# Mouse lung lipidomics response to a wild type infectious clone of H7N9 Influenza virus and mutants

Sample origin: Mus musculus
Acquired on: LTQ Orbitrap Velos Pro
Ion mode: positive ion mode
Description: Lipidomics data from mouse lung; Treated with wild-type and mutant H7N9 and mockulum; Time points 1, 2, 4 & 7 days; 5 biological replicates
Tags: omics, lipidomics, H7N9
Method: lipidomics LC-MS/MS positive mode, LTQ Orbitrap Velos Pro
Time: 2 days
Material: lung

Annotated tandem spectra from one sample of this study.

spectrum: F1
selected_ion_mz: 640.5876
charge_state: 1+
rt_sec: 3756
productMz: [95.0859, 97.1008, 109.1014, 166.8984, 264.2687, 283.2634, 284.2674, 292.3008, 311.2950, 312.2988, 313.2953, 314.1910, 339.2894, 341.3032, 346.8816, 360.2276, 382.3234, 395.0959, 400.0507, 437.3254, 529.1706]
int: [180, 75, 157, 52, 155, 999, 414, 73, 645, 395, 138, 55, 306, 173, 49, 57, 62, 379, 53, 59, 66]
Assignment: Best ion formula, uncertain: C39H78NO5+.

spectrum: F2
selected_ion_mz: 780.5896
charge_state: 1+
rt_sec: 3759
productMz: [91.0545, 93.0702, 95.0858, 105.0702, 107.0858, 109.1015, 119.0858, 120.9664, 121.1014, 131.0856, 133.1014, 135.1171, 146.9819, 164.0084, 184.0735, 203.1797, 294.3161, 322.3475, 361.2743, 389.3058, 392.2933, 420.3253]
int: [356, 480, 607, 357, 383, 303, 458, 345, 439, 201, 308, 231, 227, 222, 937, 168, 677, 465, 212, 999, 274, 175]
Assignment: Ion formula C45H83NO7P+; adduct and structure open. Class: Glycerophospholipids.

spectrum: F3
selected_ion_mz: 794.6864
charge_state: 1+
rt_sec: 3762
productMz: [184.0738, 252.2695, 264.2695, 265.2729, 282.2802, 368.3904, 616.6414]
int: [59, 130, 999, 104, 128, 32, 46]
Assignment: C48H92NO7+; most likely C48H93NO8 as [M+H-H2O]+. No structure assigned. Class: Sphingolipids.

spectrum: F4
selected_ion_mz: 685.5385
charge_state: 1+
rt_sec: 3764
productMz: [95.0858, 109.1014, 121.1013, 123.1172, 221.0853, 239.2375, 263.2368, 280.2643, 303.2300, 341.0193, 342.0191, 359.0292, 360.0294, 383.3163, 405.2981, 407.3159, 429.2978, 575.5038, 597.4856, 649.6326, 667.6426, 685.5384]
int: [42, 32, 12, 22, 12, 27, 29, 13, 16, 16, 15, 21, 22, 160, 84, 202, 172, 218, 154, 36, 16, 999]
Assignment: C41H74NaO6+; most likely C41H74O6 as [M+Na]+. No structure assigned. Class: Glycerolipids.

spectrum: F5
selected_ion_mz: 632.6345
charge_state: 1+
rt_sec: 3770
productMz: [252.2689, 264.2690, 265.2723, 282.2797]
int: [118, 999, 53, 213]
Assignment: ceramide; Cer 18:1;O2/24:0; C42H83NO3; [M+H-H2O]+.

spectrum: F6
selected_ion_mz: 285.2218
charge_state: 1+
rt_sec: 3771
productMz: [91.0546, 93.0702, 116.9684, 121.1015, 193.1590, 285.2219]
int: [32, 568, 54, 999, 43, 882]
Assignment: Fragments: 193.1590 C13H21O+, 121.1015 C9H13+, 93.0702 C7H9+. Ion formula C20H29O+; adduct and structure open. Class: Prenol lipids.

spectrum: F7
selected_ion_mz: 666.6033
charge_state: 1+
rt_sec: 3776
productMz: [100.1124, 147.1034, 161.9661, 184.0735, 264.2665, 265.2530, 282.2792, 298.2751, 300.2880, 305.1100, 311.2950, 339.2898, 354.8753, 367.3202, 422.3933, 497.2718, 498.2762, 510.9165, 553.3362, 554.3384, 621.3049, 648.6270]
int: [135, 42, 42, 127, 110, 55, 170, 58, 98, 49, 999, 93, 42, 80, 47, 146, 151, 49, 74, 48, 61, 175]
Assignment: C41H80NO5+; most likely C41H76O5 as [M+NH4]+. No structure assigned. Class: Glycerolipids.

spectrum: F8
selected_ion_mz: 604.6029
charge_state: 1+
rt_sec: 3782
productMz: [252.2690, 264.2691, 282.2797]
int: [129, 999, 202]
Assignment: [M+H-H2O]+ of Cer 18:1;O2/22:0, C40H79NO3 (rule-based lipid annotation).

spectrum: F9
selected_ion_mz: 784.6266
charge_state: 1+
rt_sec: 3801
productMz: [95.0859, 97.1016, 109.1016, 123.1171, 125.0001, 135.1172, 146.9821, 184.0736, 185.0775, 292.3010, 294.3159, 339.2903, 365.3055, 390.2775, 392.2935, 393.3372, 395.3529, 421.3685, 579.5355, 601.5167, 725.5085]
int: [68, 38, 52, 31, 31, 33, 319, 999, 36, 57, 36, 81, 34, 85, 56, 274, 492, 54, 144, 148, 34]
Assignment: Assigned ions: 579.5355 C37H71O4+, 395.3529 C25H47O3+, 393.3372 C25H45O3+, 390.2775 C20H41NO4P+, 339.2903 C21H39O3+, 184.0736 C5H15NO4P+. Ion formula C45H87NO7P+; adduct and structure open. Class: Glycerophospholipids.

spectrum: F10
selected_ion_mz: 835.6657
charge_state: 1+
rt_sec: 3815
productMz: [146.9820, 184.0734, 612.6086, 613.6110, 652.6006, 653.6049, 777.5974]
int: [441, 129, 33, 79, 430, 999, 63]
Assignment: [M+Na]+ of SM 42:2;O2, C47H93N2O6P.

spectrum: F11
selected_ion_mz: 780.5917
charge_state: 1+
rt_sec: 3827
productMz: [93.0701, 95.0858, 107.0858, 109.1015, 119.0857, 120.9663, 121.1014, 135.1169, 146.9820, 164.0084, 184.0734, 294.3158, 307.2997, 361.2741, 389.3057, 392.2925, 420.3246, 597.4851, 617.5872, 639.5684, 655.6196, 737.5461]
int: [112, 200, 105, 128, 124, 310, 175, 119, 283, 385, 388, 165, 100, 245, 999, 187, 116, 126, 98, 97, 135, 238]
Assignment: Fragment formulas: 737.5461 C43H78O7P+, 389.3057 C25H41O3+, 361.2741 C23H37O3+, 184.0734 C5H15NO4P+. Ion formula C45H83NO7P+; adduct and structure open. Class: Glycerophospholipids.

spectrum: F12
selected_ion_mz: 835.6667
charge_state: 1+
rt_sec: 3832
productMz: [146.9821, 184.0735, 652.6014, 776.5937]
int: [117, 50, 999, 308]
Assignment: [M+Na]+ of SM 42:2;O2, C47H93N2O6P.
